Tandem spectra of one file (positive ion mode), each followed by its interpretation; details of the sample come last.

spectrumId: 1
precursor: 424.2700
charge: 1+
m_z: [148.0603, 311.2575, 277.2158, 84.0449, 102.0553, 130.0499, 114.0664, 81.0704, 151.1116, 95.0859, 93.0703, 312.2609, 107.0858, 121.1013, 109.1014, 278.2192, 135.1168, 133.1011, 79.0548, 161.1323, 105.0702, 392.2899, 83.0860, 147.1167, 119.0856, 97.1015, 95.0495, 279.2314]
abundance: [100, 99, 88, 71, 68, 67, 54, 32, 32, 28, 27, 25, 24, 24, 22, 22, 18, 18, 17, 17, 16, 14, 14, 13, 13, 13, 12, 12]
assignment: ["C5H10NO4+", "C19H35O3+", "C18H29O2+", "C4H6NO+", "C4H8NO2+", "C5H8NO3+", null, "C6H9+", "C10H15O+", "C7H11+", "C7H9+", null, "C8H11+", "C9H13+", "C8H13+", null, "C10H15+", null, "C6H7+", "C12H17+", "C8H9+", null, "C6H11+", "C11H15+", "C9H11+", "C7H13+", "C6H7O+", "C18H31O2+"]
ID: C23H38NO6+; most likely C23H37NO6 as [M+H]+. No structure assigned. Likely class: Carboxylic acids and derivatives. Confidence 0.90. Observed at 293 s.

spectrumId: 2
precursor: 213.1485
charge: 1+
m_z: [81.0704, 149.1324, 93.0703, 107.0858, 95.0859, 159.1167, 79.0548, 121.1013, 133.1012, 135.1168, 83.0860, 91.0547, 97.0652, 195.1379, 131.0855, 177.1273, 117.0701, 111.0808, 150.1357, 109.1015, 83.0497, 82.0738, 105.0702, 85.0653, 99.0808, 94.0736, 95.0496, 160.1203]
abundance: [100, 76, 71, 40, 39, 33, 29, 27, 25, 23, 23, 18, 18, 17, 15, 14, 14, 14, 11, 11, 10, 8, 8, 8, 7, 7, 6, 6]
assignment: ["C6H9+", "C11H17+", "C7H9+", "C8H11+", "C7H11+", "C12H15+", "C6H7+", "C9H13+", null, "C10H15+", "C6H11+", "C7H7+", "C6H9O+", "C12H19O2+", "C10H11+", "C12H17O+", "C9H9+", "C7H11O+", null, "C8H13+", "C5H7O+", null, "C8H9+", "C5H9O+", "C6H11O+", null, "C6H7O+", null]
ID: The ion is C12H21O3+. Confidence 1.00. Observed at 294 s.

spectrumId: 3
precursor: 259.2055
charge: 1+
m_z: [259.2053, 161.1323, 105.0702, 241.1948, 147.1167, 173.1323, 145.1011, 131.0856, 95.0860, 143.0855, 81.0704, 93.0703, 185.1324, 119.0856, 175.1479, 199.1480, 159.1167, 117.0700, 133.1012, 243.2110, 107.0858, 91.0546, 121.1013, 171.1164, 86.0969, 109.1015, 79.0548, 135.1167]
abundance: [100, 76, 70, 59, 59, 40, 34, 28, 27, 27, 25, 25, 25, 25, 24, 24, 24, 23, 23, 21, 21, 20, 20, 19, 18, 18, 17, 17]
assignment: ["C18H27O+ precursor", "C12H17+", "C8H9+", "C18H25+", "C11H15+", "C13H17+", "C11H13+", "C10H11+", "C7H11+", "C11H11+", "C6H9+", "C7H9+", "C14H17+", "C9H11+", "C13H19+", "C15H19+", "C12H15+", "C9H9+", null, null, "C8H11+", "C7H7+", "C9H13+", "C13H15+", null, "C8H13+", "C6H7+", "C10H15+"]
ID: Formula only (level 4): ion C18H27O+; adduct uncertain. Observed at 294 s.

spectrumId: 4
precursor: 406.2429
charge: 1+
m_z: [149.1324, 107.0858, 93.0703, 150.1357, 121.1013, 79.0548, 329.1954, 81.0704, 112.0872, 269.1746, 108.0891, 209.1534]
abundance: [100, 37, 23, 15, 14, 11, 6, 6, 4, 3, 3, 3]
assignment: ["C11H17+", "C8H11+", "C7H9+", null, "C9H13+", "C6H7+", "C17H29O6+", "C6H9+", null, null, null, null]
ID: C19H36NO8+; most likely C19H32O8 as [M+NH4]+. No structure assigned. Likely class: Carboxylic acids and derivatives. Confidence 0.98. Observed at 294 s.

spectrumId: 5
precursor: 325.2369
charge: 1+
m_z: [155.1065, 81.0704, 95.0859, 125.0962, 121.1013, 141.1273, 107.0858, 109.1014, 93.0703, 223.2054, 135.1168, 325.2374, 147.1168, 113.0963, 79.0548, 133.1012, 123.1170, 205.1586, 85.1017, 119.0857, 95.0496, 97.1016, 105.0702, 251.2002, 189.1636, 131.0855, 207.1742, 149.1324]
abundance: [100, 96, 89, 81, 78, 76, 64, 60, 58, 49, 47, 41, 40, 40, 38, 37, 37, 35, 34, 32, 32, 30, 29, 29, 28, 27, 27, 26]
assignment: ["C9H15O2+", "C6H9+", "C7H11+", "C8H13O+", "C9H13+", "C9H17O+", "C8H11+", "C8H13+", "C7H9+", "C15H27O+", "C10H15+", "C19H33O4+ precursor", "C11H15+", "C7H13O+", "C6H7+", null, "C9H15+", "C14H21O+", "C6H13+", "C9H11+", "C6H7O+", "C7H13+", "C8H9+", "C16H27O2+", "C14H21+", "C10H11+", "C14H23O+", "C11H17+"]
ID: The ion is C19H33O4+. Confidence 0.99. Observed at 295 s.

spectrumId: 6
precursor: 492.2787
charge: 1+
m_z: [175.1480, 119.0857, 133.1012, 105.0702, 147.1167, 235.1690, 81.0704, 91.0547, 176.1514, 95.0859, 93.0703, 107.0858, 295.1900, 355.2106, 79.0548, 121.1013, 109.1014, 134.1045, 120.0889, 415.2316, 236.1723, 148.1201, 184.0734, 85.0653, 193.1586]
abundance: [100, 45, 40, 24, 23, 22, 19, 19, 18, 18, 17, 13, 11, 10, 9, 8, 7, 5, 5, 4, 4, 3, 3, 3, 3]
assignment: ["C13H19+", "C9H11+", null, "C8H9+", "C11H15+", null, "C6H9+", "C7H7+", null, "C7H11+", "C7H9+", "C8H11+", null, null, "C6H7+", "C9H13+", "C8H13+", null, null, null, null, null, null, "C5H9O+", null]
ID: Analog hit: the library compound | CC(=CCC(COC1OC(CO)C(O)C(O)C1O)C(C)C(=O)O)CC1CC(C)C(=O)O1 | [M+NH4]+ | delta +28.0313 | +C2H4. 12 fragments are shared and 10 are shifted. Formula C23H38O10, [M+NH4]+. The link is tentative. Observed at 295 s.

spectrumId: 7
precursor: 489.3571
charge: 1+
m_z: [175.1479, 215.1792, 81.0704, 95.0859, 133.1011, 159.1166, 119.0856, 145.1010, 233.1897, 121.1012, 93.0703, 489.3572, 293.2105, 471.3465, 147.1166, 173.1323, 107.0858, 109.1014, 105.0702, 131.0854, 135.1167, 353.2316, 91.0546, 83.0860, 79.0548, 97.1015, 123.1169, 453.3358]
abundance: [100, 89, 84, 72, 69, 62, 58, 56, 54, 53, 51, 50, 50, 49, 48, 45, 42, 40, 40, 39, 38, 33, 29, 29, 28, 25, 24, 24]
assignment: ["C13H19+", "C16H23+", "C6H9+", "C7H11+", null, "C12H15+", "C9H11+", "C11H13+", "C16H25O+", "C9H13+", "C7H9+", "C30H49O5+ precursor", "C18H29O3+", "C30H47O4+", "C11H15+", "C13H17+", "C8H11+", "C8H13+", "C8H9+", "C10H11+", "C10H15+", "C20H33O5+", "C7H7+", "C6H11+", "C6H7+", "C7H13+", "C9H15+", "C30H45O3+"]
ID: The ion is C30H49O5+. Confidence 0.91. Observed at 295 s.

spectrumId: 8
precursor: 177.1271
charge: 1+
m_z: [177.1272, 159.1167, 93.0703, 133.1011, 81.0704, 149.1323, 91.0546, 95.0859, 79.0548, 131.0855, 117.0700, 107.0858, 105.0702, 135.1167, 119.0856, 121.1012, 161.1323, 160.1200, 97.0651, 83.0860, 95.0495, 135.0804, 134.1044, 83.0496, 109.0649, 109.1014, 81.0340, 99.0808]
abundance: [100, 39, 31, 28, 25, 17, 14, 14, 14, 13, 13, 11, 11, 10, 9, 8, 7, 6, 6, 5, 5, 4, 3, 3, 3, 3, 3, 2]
assignment: ["C12H17O+ precursor", "C12H15+", "C7H9+", null, "C6H9+", "C11H17+", "C7H7+", "C7H11+", "C6H7+", "C10H11+", "C9H9+", "C8H11+", "C8H9+", "C10H15+", "C9H11+", "C9H13+", null, null, "C6H9O+", "C6H11+", "C6H7O+", "C9H11O+", null, "C5H7O+", "C7H9O+", "C8H13+", "C5H5O+", "C6H11O+"]
ID: The ion is C12H17O+. Confidence 1.00. Observed at 296 s.

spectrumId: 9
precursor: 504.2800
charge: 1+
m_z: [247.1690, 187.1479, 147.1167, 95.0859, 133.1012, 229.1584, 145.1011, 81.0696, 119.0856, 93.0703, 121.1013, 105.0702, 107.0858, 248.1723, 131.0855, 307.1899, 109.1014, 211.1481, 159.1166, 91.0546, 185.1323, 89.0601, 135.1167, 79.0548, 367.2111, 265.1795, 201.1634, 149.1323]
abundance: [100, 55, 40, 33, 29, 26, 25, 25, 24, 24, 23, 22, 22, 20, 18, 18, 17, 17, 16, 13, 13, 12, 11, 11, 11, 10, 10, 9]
assignment: ["C16H23O2+", "C14H19+", "C11H15+", "C7H11+", null, "C16H21O+", "C11H13+", "C6H9+", "C9H11+", "C7H9+", "C9H13+", "C8H9+", "C8H11+", null, "C10H11+", "C18H27O4+", "C8H13+", "C16H19+", "C12H15+", "C7H7+", "C14H17+", "C4H9O2+", "C10H15+", "C6H7+", "C20H31O6+", "C16H25O3+", "C15H21+", "C11H17+"]
ID: C24H42NO10+; most likely C24H38O10 as [M+NH4]+. No structure assigned. Confidence 0.98. Observed at 297 s.

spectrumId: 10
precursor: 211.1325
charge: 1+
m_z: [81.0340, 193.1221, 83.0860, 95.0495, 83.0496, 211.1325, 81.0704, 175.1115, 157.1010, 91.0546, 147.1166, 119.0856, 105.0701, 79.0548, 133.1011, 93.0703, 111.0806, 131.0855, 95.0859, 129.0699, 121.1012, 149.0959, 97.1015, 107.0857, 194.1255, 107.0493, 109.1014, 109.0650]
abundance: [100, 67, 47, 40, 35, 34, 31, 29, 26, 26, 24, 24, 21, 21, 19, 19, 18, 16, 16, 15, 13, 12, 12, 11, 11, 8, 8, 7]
assignment: ["C5H5O+", "C12H17O2+", "C6H11+", "C6H7O+", "C5H7O+", "C12H19O3+ precursor", "C6H9+", "C12H15O+", "C12H13+", "C7H7+", "C11H15+", "C9H11+", "C8H9+", "C6H7+", null, "C7H9+", "C7H11O+", "C10H11+", "C7H11+", "C10H9+", "C9H13+", "C10H13O+", "C7H13+", "C8H11+", null, "C7H7O+", "C8H13+", "C7H9O+"]
ID: The ion is C12H19O3+. Confidence 1.00. Observed at 299 s.
Candidates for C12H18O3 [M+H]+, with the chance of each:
  2-furan-octanoic acid, O=C(O)CCCCCCCc1ccco1 29%
  none of these 71%

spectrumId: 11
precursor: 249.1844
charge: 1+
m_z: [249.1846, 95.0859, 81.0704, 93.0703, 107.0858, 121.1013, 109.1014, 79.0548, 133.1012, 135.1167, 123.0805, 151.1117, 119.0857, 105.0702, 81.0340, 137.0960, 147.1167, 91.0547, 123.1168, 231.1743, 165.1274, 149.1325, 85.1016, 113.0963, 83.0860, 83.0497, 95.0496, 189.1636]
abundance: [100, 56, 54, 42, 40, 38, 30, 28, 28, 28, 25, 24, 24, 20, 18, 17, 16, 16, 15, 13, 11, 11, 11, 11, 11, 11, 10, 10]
assignment: ["C16H25O2+ precursor", "C7H11+", "C6H9+", "C7H9+", "C8H11+", "C9H13+", "C8H13+", "C6H7+", null, "C10H15+", "C8H11O+", "C10H15O+", "C9H11+", "C8H9+", "C5H5O+", "C9H13O+", "C11H15+", "C7H7+", "C9H15+", "C16H23O+", "C11H17O+", "C11H17+", "C6H13+", "C7H13O+", "C6H11+", "C5H7O+", "C6H7O+", "C14H21+"]
ID: The ion is C16H25O2+. Confidence 1.00. Observed at 299 s.

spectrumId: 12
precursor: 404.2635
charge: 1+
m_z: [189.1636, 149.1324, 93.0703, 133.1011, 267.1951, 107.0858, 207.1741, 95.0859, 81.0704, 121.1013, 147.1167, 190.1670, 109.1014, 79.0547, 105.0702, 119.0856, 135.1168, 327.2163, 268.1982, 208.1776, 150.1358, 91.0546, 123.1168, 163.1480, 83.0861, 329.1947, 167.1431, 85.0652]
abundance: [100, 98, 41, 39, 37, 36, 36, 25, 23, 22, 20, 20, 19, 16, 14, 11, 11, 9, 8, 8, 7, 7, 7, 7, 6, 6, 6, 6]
assignment: ["C14H21+", "C11H17+", "C7H9+", null, "C16H27O3+", "C8H11+", "C14H23O+", "C7H11+", "C6H9+", "C9H13+", "C11H15+", null, "C8H13+", "C6H7+", "C8H9+", "C9H11+", "C10H15+", "C18H31O5+", null, null, null, "C7H7+", "C9H15+", "C12H19+", "C6H11+", "C17H29O6+", "C11H19O+", "C5H9O+"]
ID: C20H38NO7+; most likely C20H34O7 as [M+NH4]+. No structure assigned. Confidence 0.98. Observed at 299 s.

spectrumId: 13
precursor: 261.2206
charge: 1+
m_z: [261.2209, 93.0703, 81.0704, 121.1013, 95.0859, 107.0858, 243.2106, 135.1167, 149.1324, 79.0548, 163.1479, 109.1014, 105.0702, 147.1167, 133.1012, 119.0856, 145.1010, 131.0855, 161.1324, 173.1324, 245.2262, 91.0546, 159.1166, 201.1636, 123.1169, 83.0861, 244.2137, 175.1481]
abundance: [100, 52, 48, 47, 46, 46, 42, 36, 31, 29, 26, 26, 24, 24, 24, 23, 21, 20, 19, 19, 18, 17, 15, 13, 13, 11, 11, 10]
assignment: ["C18H29O+ precursor", "C7H9+", "C6H9+", "C9H13+", "C7H11+", "C8H11+", "C18H27+", "C10H15+", "C11H17+", "C6H7+", "C12H19+", "C8H13+", "C8H9+", "C11H15+", null, "C9H11+", "C11H13+", "C10H11+", "C12H17+", "C13H17+", null, "C7H7+", "C12H15+", "C15H21+", "C9H15+", "C6H11+", null, "C13H19+"]
ID: The ion is C18H29O+. Confidence 1.00. Observed at 299 s.

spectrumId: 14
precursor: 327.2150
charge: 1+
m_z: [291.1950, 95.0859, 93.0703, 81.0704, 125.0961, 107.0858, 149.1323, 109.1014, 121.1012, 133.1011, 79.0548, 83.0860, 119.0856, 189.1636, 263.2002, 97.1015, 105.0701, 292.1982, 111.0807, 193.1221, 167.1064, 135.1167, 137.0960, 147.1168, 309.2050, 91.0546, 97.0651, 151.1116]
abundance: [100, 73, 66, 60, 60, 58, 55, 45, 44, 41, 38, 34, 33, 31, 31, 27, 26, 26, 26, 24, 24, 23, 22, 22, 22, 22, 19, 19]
assignment: ["C18H27O3+", "C7H11+", "C7H9+", "C6H9+", "C8H13O+", "C8H11+", "C11H17+", "C8H13+", "C9H13+", null, "C6H7+", "C6H11+", "C9H11+", null, null, "C7H13+", "C8H9+", null, "C7H11O+", "C12H17O2+", "C10H15O2+", "C10H15+", "C9H13O+", "C11H15+", "C18H29O4+", "C7H7+", "C6H9O+", "C10H15O+"]
ID: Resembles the [M+H-H2O]+ spectrum of FA 18:2;O3 (m/z 311.2217); the precursor differs by +O. 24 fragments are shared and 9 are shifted. That gives C18H31O5+. The scaffold is a hypothesis. Observed at 300 s.

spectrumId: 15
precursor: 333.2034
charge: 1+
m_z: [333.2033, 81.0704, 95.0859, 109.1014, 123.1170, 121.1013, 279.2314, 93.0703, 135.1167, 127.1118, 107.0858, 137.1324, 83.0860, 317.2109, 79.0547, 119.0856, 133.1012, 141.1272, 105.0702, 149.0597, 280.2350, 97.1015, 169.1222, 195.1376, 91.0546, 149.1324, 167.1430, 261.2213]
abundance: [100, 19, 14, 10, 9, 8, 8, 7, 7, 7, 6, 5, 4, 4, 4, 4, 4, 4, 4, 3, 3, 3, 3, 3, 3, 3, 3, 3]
assignment: ["C18H30NaO4+ precursor", "C6H9+", "C7H11+", "C8H13+", "C9H15+", "C9H13+", null, "C7H9+", "C10H15+", "C8H15O+", "C8H11+", "C10H17+", "C6H11+", null, "C6H7+", "C9H11+", null, "C9H17O+", "C8H9+", "C9H9O2+", null, "C7H13+", "C10H17O2+", "C12H19O2+", "C7H7+", "C11H17+", "C11H19O+", null]
ID: C18H30NaO4+; most likely C18H30O4 as [M+Na]+. No structure assigned. Confidence 0.91. Observed at 300 s.

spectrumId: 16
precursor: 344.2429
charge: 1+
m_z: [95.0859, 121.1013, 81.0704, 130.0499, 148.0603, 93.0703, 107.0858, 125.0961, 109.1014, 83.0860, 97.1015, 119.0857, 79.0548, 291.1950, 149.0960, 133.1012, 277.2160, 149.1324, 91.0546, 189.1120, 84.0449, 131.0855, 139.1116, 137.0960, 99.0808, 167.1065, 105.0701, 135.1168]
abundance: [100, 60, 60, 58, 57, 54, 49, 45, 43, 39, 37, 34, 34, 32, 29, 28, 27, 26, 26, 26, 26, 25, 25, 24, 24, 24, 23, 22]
assignment: ["C7H11+", "C9H13+", "C6H9+", null, null, "C7H9+", "C8H11+", "C8H13O+", "C8H13+", "C6H11+", "C7H13+", "C9H11+", "C6H7+", "C18H27O3+", "C10H13O+", null, null, "C11H17+", "C7H7+", "C9H17O4+", null, "C10H11+", "C9H15O+", "C9H13O+", "C6H11O+", "C10H15O2+", "C8H9+", "C10H15+"]
ID: The ion is C18H34NO5+. Confidence 1.00. Observed at 301 s.

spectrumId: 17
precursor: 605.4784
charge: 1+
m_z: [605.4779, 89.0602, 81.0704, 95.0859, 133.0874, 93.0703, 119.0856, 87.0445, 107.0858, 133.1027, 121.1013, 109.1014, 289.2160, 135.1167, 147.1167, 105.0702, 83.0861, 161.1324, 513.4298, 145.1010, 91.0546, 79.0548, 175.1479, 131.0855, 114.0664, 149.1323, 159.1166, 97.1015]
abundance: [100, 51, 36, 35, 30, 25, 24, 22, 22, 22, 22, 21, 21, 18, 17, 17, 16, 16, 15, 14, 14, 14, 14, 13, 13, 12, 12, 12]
assignment: ["C37H65O6+ precursor", null, "C6H9+", "C7H11+", null, "C7H9+", "C9H11+", "C4H7O2+", "C8H11+", null, "C9H13+", "C8H13+", "C19H29O2+", "C10H15+", "C11H15+", "C8H9+", "C6H11+", "C12H17+", "C34H57O3+", "C11H13+", "C7H7+", "C6H7+", "C13H19+", "C10H11+", null, "C11H17+", "C12H15+", "C7H13+"]
ID: The ion is C37H65O6+. Confidence 0.99. Observed at 303 s.

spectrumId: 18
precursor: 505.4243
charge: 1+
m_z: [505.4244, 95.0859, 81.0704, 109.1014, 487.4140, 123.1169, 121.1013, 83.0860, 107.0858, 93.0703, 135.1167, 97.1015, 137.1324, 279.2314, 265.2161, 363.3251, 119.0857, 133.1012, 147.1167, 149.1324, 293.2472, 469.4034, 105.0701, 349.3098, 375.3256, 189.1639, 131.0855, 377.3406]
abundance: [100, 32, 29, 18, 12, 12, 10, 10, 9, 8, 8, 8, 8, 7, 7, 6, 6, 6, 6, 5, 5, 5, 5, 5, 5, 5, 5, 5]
assignment: ["C32H57O4+ precursor", "C7H11+", "C6H9+", "C8H13+", "C32H55O3+", "C9H15+", "C9H13+", "C6H11+", "C8H11+", "C7H9+", "C10H15+", "C7H13+", "C10H17+", "C18H31O2+", "C17H29O2+", "C24H43O2+", "C9H11+", null, "C11H15+", "C11H17+", "C19H33O2+", "C32H53O2+", "C8H9+", "C23H41O2+", "C25H43O2+", "C14H21+", "C10H11+", "C25H45O2+"]
ID: The ion is C32H57O4+. Confidence 0.99. Observed at 303 s.

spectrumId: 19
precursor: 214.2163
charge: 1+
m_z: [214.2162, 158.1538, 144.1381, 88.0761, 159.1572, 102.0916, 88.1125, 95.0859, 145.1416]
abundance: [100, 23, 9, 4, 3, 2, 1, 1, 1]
assignment: ["C13H28NO+ precursor", "C9H20NO+", "C8H18NO+", "C4H10NO+", null, "C5H12NO+", "C5H14N+", "C7H11+", null]
ID: C13H28NO+; most likely C13H27NO as [M+H]+. No structure assigned. Likely class: Fatty Acyls. Confidence 1.00. Observed at 303 s.
Candidates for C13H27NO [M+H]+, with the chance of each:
  N-pentyloctanamide, CCCCCCCC(=O)NCCCCC 25%
  N-butylnonanamide, CCCCCCCCC(=O)NCCCC 8%
  CCCCCCCC(=O)NCC(C)CC (in silico) 4%
  none of these 63%

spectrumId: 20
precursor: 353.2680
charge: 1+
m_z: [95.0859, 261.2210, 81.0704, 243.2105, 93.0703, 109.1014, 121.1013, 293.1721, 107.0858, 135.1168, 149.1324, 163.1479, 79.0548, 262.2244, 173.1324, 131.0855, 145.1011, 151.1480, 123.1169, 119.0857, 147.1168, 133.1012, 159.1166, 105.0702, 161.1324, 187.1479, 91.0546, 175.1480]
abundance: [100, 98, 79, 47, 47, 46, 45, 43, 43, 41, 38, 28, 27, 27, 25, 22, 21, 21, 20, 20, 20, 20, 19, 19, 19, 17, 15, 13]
assignment: ["C7H11+", "C18H29O+", "C6H9+", "C18H27+", "C7H9+", "C8H13+", "C9H13+", null, "C8H11+", "C10H15+", "C11H17+", "C12H19+", "C6H7+", null, "C13H17+", "C10H11+", "C11H13+", "C11H19+", "C9H15+", "C9H11+", "C11H15+", null, "C12H15+", "C8H9+", "C12H17+", "C14H19+", "C7H7+", "C13H19+"]
ID: Lipid MG 18:3 (C21H36O4, [M+H]+); chains and positions are not fixed. Confidence 0.92. Observed at 303 s.

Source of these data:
Species: Homo sapiens
MS platform: Q Exactive
Preparation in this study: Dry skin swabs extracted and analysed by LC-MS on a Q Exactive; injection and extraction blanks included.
Material: skin swab, left hip (dry swab)
Clinical group: post rupture
Time: 12 days since placement
Study: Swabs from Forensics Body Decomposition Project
